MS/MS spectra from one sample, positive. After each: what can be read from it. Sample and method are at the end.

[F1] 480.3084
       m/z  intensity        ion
   86.0973       0.09  C5H12N+
  104.1078       1.00 C5H14NO+
  105.1117       0.03
  125.0008       0.20 C2H6O4P+
  166.0620       0.04
  184.0741       0.47 C5H15NO4P+
  185.0765       0.04
  339.2893       0.27
  340.2954       0.06
  419.2556       0.02
  462.2997       0.08 C23H45NO6P+ (H2O lost)
  480.3087       0.18 C23H47NO7P+ precursor
Annotation: Ion formula C23H47NO7P+; adduct and structure open. Elutes at 514 s.

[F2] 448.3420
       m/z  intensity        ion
   81.0723       0.03
   83.0887       0.01
   85.0294       0.13  C4H5O2+
   86.0321       0.01
   95.0866       0.03   C7H11+
   96.0906       0.01
  105.0731       0.01
  107.0867       0.02   C8H11+
  109.1017       0.01   C8H13+
  119.0855       0.01   C9H11+
  121.1036       0.02
  127.0745       0.01
  135.1189       0.01
  144.1018       0.03 C7H14NO2+
  157.0512       0.01  C7H9O4+
  163.1127       0.01 C11H15O+
  165.1656       0.01
  171.1199       0.01
  175.1495       0.02  C13H19+
  177.1654       0.01  C13H21+
  178.0489       0.01
  184.0724       0.01
  291.1741       0.01
  305.1833       0.01
  321.2070       0.01 C19H29O4+ (C8H17N lost)
  333.1174       0.01
  389.2611       0.01
  448.3418       1.00 C27H46NO4+ precursor
Annotation: Ion formula C27H46NO4+; adduct and structure open. Elutes at 514 s.

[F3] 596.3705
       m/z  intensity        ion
   86.0975       0.04
  101.0616       0.02
  103.0764       0.02
  104.1078       0.36 C5H14NO+
  105.1115       0.05
  125.0008       0.14 C2H6O4P+
  133.0862       0.07
  135.1163       0.02
  165.1647       0.02
  166.0636       0.05 C5H13NO3P+
  184.0737       0.91 C5H15NO4P+
  185.0748       0.10
  210.9011       0.02
  224.0881       0.02
  257.2249       0.03
  258.1073       0.04
  267.1273       0.02
  313.2875       0.03
  417.3440       0.02
  420.2224       0.02
  494.8832       0.02
  512.3907       0.02
  550.2272       0.02
  566.3356       0.02
  573.6921       0.03
  578.3687       0.07
  579.3602       0.03
  596.3708       1.00 C32H55NO7P+ precursor
Annotation: Level 3: LPC 24:6 | C32H54NO7P | [M+H]+. Elutes at 520 s.

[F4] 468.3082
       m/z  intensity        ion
   81.0728       0.07
  155.0071       0.04
  166.0802       0.04
  173.0182       0.06
  180.9548       0.04
  181.1528       0.03
  183.0169       0.04
  216.0622       0.07
  253.2670       0.04
  284.2929       0.04
  296.2969       0.15 C19H38NO+ (C3H9O6P lost)
  327.2473       0.03
  327.2914       1.00 C20H39O3+ (C2H8NO4P lost)
  328.2930       0.19
  333.1102       0.04
  344.1889       0.04
  345.2277       0.03
  355.0347       0.03
  363.2149       0.04
  407.2465       0.04
  423.2866       0.06
  450.2966       0.14
  451.3018       0.13
  465.2535       0.04
  465.3138       0.03
  466.2234       0.05
  466.3362       0.08
  468.3093       0.22 C22H47NO7P+ precursor
Annotation: Fragments are those of a lysophosphatidylethanolamine. Mass fits LPE 17:0, C22H46NO7P, as [M+H]+. Elutes at 522 s.

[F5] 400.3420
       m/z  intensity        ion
   85.0291       0.38  C4H5O2+
   86.0339       0.01
  144.1033       0.02 C7H14NO2+
  239.2356       0.01
  337.2065       0.01
  341.2690       0.06 C20H37O4+ (C3H9N lost)
  342.2688       0.01
  400.3429       1.00 C23H46NO4+ precursor
Annotation: acylcarnitine; CAR 16:0; C23H45NO4; [M+H]+. Elutes at 530 s.

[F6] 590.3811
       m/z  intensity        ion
   86.0973       0.01  C5H12N+
  104.1078       0.23 C5H14NO+
  105.1103       0.01
  125.0005       0.07 C2H6O4P+
  166.0633       0.01 C5H13NO3P+
  184.0741       0.54 C5H15NO4P+
  185.0774       0.03
  258.1105       0.02
  333.2788       0.02
  572.3683       0.04
  573.3777       0.02
  590.3818       1.00
Annotation: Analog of LPC 18:2; mass difference +70.0419, +C4H6O. 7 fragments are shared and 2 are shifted. Likely C30H56NO8P, observed as [M+H]+. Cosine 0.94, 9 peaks. Elutes at 534 s.

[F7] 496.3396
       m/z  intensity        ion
   83.0466       0.03
   86.0982       0.05
  104.1082       0.51 C5H14NO+
  105.1108       0.10
  125.0009       0.18 C2H6O4P+
  129.0911       0.03
  166.0634       0.03
  184.0730       0.81 C9H12O4+•
  185.0763       0.04
  186.0817       0.05
  240.1004       0.04 C8H19NO5P+
  242.1164       0.03
  258.1073       0.03
  314.6740       0.05
  324.1009       0.04
  344.2724       0.03
  382.3018       0.04
  383.9961       0.03
  398.2109       0.03
  410.2604       0.04
  427.0710       0.04
  429.2077       0.04
  445.7335       0.03
  478.3356       0.09
  484.2985       0.05
  493.3109       0.04
  494.3516       0.06
  496.3418       1.00 C24H51NO7P+ precursor
Annotation: Level 3: LPC 16:0 | C24H50NO7P | [M+H]+. Elutes at 536 s.

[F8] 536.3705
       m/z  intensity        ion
   86.0970       0.03
  104.1079       0.35 C5H14NO+
  105.1083       0.03
  125.0018       0.07
  166.0631       0.02
  184.0738       0.90 C5H15NO4P+
  185.0764       0.05
  518.3559       0.05
  536.3704       1.00 C27H55NO7P+ precursor
Annotation: [M+H]+ of LPC 19:1, C27H54NO7P (rule-based lipid annotation). Elutes at 536 s.

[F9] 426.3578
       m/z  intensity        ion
   85.0295       0.20  C4H5O2+
   86.0327       0.01
  144.1027       0.01 C7H14NO2+
  265.2540       0.01
  367.2857       0.02 C22H39O4+ (C3H9N lost)
  368.2859       0.01
  426.3584       1.00 C25H48NO4+ precursor
Annotation: Level 3: CAR 18:1 | C25H47NO4 | [M+H]+. The chain is known only by its carbons and double bonds. Elutes at 544 s.

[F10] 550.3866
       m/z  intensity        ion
   86.0971       0.02  C5H12N+
  104.1077       0.25 C5H14NO+
  105.1103       0.01
  125.0001       0.05 C2H6O4P+
  166.0633       0.02
  184.0740       0.54 C5H15NO4P+
  185.0778       0.03
  532.3775       0.04 C28H55NO6P+ (H2O lost)
  533.3798       0.02
  550.3867       1.00 C28H57NO7P+ precursor
Annotation: LPC 20:1, C28H56NO7P, [M+H]+; lysophosphatidylcholine by its class-specific fragments. Elutes at 561 s.

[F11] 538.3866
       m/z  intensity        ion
   86.0969       0.04  C5H12N+
  104.1075       0.09 C5H14NO+
  125.0009       0.06 C2H6O4P+
  184.0737       1.00 C5H15NO4P+
  185.0766       0.06
  520.3721       0.03
  538.3866       0.75 C27H57NO7P+ precursor
Annotation: Level 3: LPC 19:0 | C27H56NO7P | [M+H]+. Elutes at 566 s.

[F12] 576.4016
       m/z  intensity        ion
   89.0628       0.08
  103.0840       0.07
  104.1067       0.12 C5H14NO+
  125.0008       0.09 C2H6O4P+
  161.1194       0.06
  177.1077       0.06
  184.0746       0.73 C5H15NO4P+
  187.1283       0.11
  221.1409       0.07
  228.1372       0.06 C8H23NO4P+
  297.6793       0.11
  337.2107       0.08
  341.2041       0.07
  343.2108       0.07
  354.2216       0.07
  394.3383       0.09
  411.2955       0.08
  423.2831       0.06
  429.2712       0.06
  436.2639       0.06
  441.2655       0.09
  453.3044       0.07
  478.3506       0.07
  479.3367       0.06
  552.3240       0.06
  559.3998       0.07
  574.1022       0.08
  576.4046       1.00 C30H59NO7P+ precursor
Annotation: lysophosphatidylcholine; LPC 22:2; C30H58NO7P; [M+H]+. Elutes at 575 s.

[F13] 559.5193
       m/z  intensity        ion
   81.0701       0.12    C6H9+
   83.0863       0.05   C6H11+
   95.0858       0.10   C7H11+
   97.1028       0.07
  109.1018       0.08   C8H13+
  119.0857       0.05   C9H11+
  121.1006       0.04
  123.1185       0.06
  128.1096       0.04
  135.1184       0.04
  137.1329       0.06  C10H17+
  142.1230       0.03
  149.1325       0.05  C11H17+
  151.1486       0.04  C11H19+
  156.1380       0.05
  161.1344       0.05
  163.1489       0.04  C12H19+
  165.1659       0.06
  170.1569       0.03
  179.1797       0.06  C13H23+
  184.1720       0.06
  189.1667       0.04
  198.1870       0.04 C12H24NO+
  245.2270       0.24  C18H29+
  263.2375       0.68 C18H31O+
  264.2412       0.14
  280.2647       1.00 C18H34NO+
  281.2674       0.24
Annotation: Ion formula C36H67N2O2+; adduct and structure open. Elutes at 577 s.

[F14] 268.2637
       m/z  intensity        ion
   79.0552       0.03 C6H7+ (C11H27NO lost)
   81.0713       0.10
   83.0886       0.14
   85.1035       0.04
   86.0612       0.04 C4H8NO+ (C13H26 lost)
   93.0702       0.05 C7H9+ (C10H25NO lost)
   95.0880       0.11
   97.0625       0.05
   97.1022       0.22 C7H13+ (C10H21NO lost)
  100.0758       0.09 C5H10NO+ (C12H24 lost)
  107.0856       0.04 C8H11+ (C9H23NO lost)
  109.1020       0.07 C8H13+ (C9H21NO lost)
  111.0806       0.06 C7H11O+ (C10H23N lost)
  111.1177       0.09 C8H15+ (C9H19NO lost)
  114.0934       0.06
  121.1015       0.08 C9H13+ (C8H21NO lost)
  123.1189       0.04
  125.0965       0.04 C8H13O+ (C9H21N lost)
  128.1094       0.08
  135.1163       0.09
  149.1329       0.11
  153.1281       0.03 C10H17O+ (C7H17N lost)
  163.1487       0.03
  199.1946       0.03
  233.2270       0.10 C17H29+ (H2O + NH3 lost)
  251.2393       0.13 C17H31O+ (NH3 lost)
  252.2367       0.04
  268.2658       1.00 C17H34NO+ precursor
Annotation: Ion formula C17H34NO+; adduct and structure open. Elutes at 588 s.

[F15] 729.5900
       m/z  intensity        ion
   86.0967       0.03
  125.0011       0.05 C2H6O4P+
  184.0740       0.86 C5H15NO4P+
  185.0776       0.06
  197.1197       0.02
  374.2582       0.11
  374.7673       0.04
  375.2575       0.02
  377.2662       1.00
  378.2703       0.19
  379.2770       0.03
  551.3930       0.02
  551.8988       0.02
  729.5923       0.08 C41H82N2O6P+ precursor
Annotation: SM 36:2;O2, C41H81N2O6P, [M+H]+; sphingomyelin by its class-specific fragments. Elutes at 588 s.

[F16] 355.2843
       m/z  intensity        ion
   81.0707       0.24    C6H9+
   83.0862       0.11   C6H11+
   93.0707       0.10    C7H9+
   95.0865       0.35   C7H11+
  105.0702       0.08    C8H9+
  107.0879       0.07
  109.1019       0.19   C8H13+
  111.1168       0.07   C8H15+
  119.0869       0.08   C9H11+
  121.1010       0.20   C9H13+
  123.1175       0.20   C9H15+
  127.1138       0.06
  133.1012       0.16  C10H13+
  135.1183       0.16  C10H15+
  147.1170       0.11  C11H15+
  149.1353       0.11
  155.1452       0.06
  161.1332       0.15 C12H17+ (C9H22O4 lost)
  163.1484       0.11 C12H19+ (C9H20O4 lost)
  175.1499       0.07 C13H19+ (C8H20O4 lost)
  179.1825       0.13
  245.2276       0.67 C18H29+ (C3H10O4 lost)
  246.2307       0.18
  263.2377       1.00 C18H31O+ (C3H8O3 lost)
  264.2438       0.18
  337.2729       0.43
  338.2766       0.20
  355.2853       0.07 C21H39O4+ precursor
Annotation: [M+H]+ of MG 18:2, C21H38O4; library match, given at the level the spectrum supports. Elutes at 589 s.

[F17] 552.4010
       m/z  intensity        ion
   81.0722       0.04
   86.0976       0.08  C5H12N+
  103.0811       0.04
  104.1076       0.35 C5H14NO+
  109.1046       0.04
  123.1182       0.04   C9H15+
  125.0014       0.10 C2H6O4P+
  133.0870       0.04
  145.0994       0.04
  151.1463       0.04
  177.1142       0.04
  184.0744       1.00 C5H15NO4P+
  185.0778       0.10
  279.2249       0.07
  317.1768       0.04
  319.1924       0.04
  337.2007       0.15
  345.2121       0.09
  363.2175       0.07
  412.7773       0.07
  413.2838       0.06
  421.7846       0.05
  422.2968       0.04
  478.3264       0.06
  502.3343       0.04
  506.3689       0.11
  507.3622       0.04
  552.4058       0.73 C28H59NO7P+ precursor
Annotation: [M+H]+ of LPC 20:0, C28H58NO7P (rule-based lipid annotation). Elutes at 593 s.

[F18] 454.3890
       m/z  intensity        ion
   85.0290       0.36  C4H5O2+
   86.0341       0.03
  111.1183       0.02   C8H15+
  121.0627       0.02
  125.0972       0.01
  135.1138       0.02
  137.0431       0.02
  140.0708       0.01 C7H10NO2+
  145.1029       0.01
  149.1333       0.02  C11H17+
  150.1331       0.02
  155.0152       0.02
  175.0147       0.01
  177.1130       0.02
  211.1149       0.02
  229.2226       0.02
  237.1507       0.02 C14H21O3+
  245.2301       0.02
  331.1835       0.02
  335.1844       0.02
  339.2610       0.02
  365.6582       0.02
  374.1463       0.02
  395.3160       0.05 C24H43O4+ (C3H9N lost)
  419.3435       0.02
  452.2460       0.01
  452.3173       0.02
  454.3887       1.00 C27H52NO4+ precursor
Annotation: Ion formula C27H52NO4+; adduct and structure open. Class: Fatty Acyls. Elutes at 594 s.

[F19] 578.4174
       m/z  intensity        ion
   86.0961       0.02
   89.0613       0.04
  103.0761       0.03 C5H11O2+
  104.1075       0.34 C5H14NO+
  105.1085       0.04
  106.9907       0.01
  125.0021       0.04
  129.0902       0.01
  166.0651       0.03
  184.0734       0.72 C5H15NO4P+
  185.0753       0.06
  185.8135       0.02
  186.0748       0.02
  274.1737       0.02
  287.1112       0.01
  337.2061       0.03
  395.3544       0.02
  396.3525       0.02
  419.3139       0.02
  437.3483       0.02
  456.2426       0.02
  463.1920       0.02
  560.3999       0.07
  575.5032       0.13
  576.3911       0.02
  576.5209       0.04
  578.4173       1.00 C30H61NO7P+ precursor
Annotation: Lipid: LPC 22:1 (C30H60NO7P, [M+H]+). Elutes at 609 s.

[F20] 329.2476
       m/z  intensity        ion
   81.0702       0.10    C6H9+
   93.0708       0.08    C7H9+
  107.0868       0.05   C8H11+
  109.1015       0.10   C8H13+
  117.0700       0.05    C9H9+
  119.0863       0.09   C9H11+
  121.1016       0.11   C9H13+
  131.0854       0.13 C10H11+ (C12H22O2 lost)
  133.1019       0.11 C10H13+ (C12H20O2 lost)
  145.1010       0.15 C11H13+ (C11H20O2 lost)
  147.1169       0.08 C11H15+ (C11H18O2 lost)
  159.1190       0.05
  161.1333       0.08 C12H17+ (C10H16O2 lost)
  163.1500       0.07
  171.1174       0.05 C13H15+ (C9H18O2 lost)
  173.1328       0.07 C13H17+ (C9H16O2 lost)
  175.1481       0.09 C13H19+ (C9H14O2 lost)
  187.1472       0.07
  193.1222       0.05
  201.1653       0.07 C15H21+ (C7H12O2 lost)
  205.1248       0.05
  207.1353       0.06
  215.1803       0.07 C16H23+ (C6H10O2 lost)
  233.1533       0.06
  259.1711       0.05 C17H23O2+ (C5H10 lost)
  293.2261       0.06
  311.2371       0.10 C22H31O+ (H2O lost)
  329.2480       1.00 C22H33O2+ precursor
Annotation: Ion formula C22H33O2+; adduct and structure open. Elutes at 613 s.

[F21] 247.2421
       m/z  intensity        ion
   79.0558       0.07
   80.0559       0.03
   81.0713       0.05
   82.0720       0.01
   83.0861       0.04 C6H11+ (C12H20 lost)
   93.0703       0.16 C7H9+ (C11H22 lost)
   95.0868       0.06 C7H11+ (C11H20 lost)
   97.1009       0.02 C7H13+ (C11H18 lost)
   98.0700       0.01
  107.0862       0.09 C8H11+ (C10H20 lost)
  108.1096       0.02
  110.1008       0.03
  111.1165       0.02 C8H15+ (C10H16 lost)
  119.0877       0.02
  121.1021       0.17 C9H13+ (C9H18 lost)
  122.1044       0.03
  123.1179       0.05 C9H15+ (C9H16 lost)
  135.1178       0.36 C10H15+ (C8H16 lost)
  136.1254       0.03
  137.1263       0.02
  139.1425       0.01
  149.1335       0.19 C11H17+ (C7H14 lost)
  163.1481       0.06 C12H19+ (C6H12 lost)
  165.1638       0.04 C12H21+ (C6H10 lost)
  166.1720       0.02
  177.1623       0.02
  213.1616       0.02
  247.2428       1.00 C18H31+ precursor
Annotation: Ion formula C18H31+; adduct and structure open. Elutes at 615 s.

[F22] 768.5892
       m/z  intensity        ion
   86.0976       0.03
  125.0003       0.07 C2H6O4P+
  184.0739       1.00 C5H15NO4P+
  185.0765       0.05
  768.5878       0.26 C44H83NO7P+ precursor
Annotation: ether phosphatidylcholine; PC O-36:4; C44H82NO7P; [M+H]+. Elutes at 622 s.

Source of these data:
Species: Mus musculus
Mass spectrometer: maXis 4G
This injection: extract: methanol; material: peripheral blood plasma; dose: undiluted; setting: specific-pathogen-free
Study: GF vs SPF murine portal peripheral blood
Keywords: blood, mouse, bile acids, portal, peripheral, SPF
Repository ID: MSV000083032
